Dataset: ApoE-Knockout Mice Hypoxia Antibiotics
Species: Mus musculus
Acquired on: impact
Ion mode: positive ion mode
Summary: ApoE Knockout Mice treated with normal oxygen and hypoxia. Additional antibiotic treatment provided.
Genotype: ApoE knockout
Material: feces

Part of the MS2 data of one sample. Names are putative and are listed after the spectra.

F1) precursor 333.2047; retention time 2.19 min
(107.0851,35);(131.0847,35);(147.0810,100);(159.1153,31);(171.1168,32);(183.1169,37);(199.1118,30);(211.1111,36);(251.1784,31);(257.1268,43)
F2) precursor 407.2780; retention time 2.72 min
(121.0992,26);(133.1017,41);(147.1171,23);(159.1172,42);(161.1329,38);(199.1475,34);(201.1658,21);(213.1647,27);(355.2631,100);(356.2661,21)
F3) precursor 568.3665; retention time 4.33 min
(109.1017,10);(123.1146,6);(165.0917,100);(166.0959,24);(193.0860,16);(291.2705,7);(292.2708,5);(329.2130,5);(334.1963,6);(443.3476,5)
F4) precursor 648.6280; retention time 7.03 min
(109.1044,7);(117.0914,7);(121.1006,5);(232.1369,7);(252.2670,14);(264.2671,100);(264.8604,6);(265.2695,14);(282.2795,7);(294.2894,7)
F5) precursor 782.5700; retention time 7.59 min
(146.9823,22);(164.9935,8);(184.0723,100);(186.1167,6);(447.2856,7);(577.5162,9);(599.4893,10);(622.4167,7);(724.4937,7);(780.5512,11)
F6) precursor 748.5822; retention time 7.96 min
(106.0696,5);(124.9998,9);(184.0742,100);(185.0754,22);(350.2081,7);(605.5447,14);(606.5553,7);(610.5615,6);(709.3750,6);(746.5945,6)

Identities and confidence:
F1 (333.2047): Ion C20H29O4+, likely [M+H]+ of C20H28O4; structure open.
Peak assignments: m/z 107.0851 C8H11+; m/z 131.0847 C10H11+; m/z 147.0810 C10H11O+ (C10H18O3 lost); m/z 171.1168 C13H15+ (C7H14O4 lost); m/z 183.1169 C14H15+ (C6H14O4 lost); m/z 199.1118 C14H15O+ (C6H14O3 lost); m/z 251.1784 C19H23+ (CH6O4 lost)
F2 (407.2780): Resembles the [M+H-2H2O]+ spectrum of 3a,4b,7a-trihydroxy-5b-cholanoic acid (CC(CCC(=O)O)C1CCC2C3C(O)CC4C(O)C(O)CCC4(C)C3CCC12C, m/z 373.2737); the precursor differs by +H2O2. Ion formula C24H39O5+. Reads as two hydroxyls across a double bond. Treat the relationship as a lead only.
Peak assignments: m/z 133.1017 C10H13+; m/z 147.1171 C11H15+; m/z 159.1172 C12H15+; m/z 161.1329 C12H17+; m/z 199.1475 C15H19+; m/z 213.1647 C16H21+ (C8H18O5 lost)
F3 (568.3665): Ion formula C31H54NO6S+; adduct and structure open.
Peak assignments: m/z 109.1017 C8H13+; m/z 165.0917 C10H13O2+; m/z 193.0860 C11H13O3+; m/z 329.2130 C18H33O3S+
F4 (648.6280): Head-group and chain ions give ceramide: Cer 18:1;O2/24:1, C42H81NO3, [M+H]+.
Peak assignments: m/z 117.0914 C6H13O2+; m/z 121.1006 C9H13+; m/z 282.2795 C18H36NO+
F5 (782.5700): Ion formula C44H81NO8P+; adduct and structure open.
Peak assignments: m/z 184.0723 C9H12O4+•; m/z 447.2856 C23H44O6P+; m/z 724.4937 C40H71NO8P+ (C4H10 lost)
F6 (748.5822): Lipid: PC 33:0 (C41H82NO8P, [M+H]+). Sum composition; the individual chains are not resolved.
Peak assignments: m/z 124.9998 C2H6O4P+; m/z 184.0742 C5H15NO4P+; m/z 350.2081 C16H33NO5P+
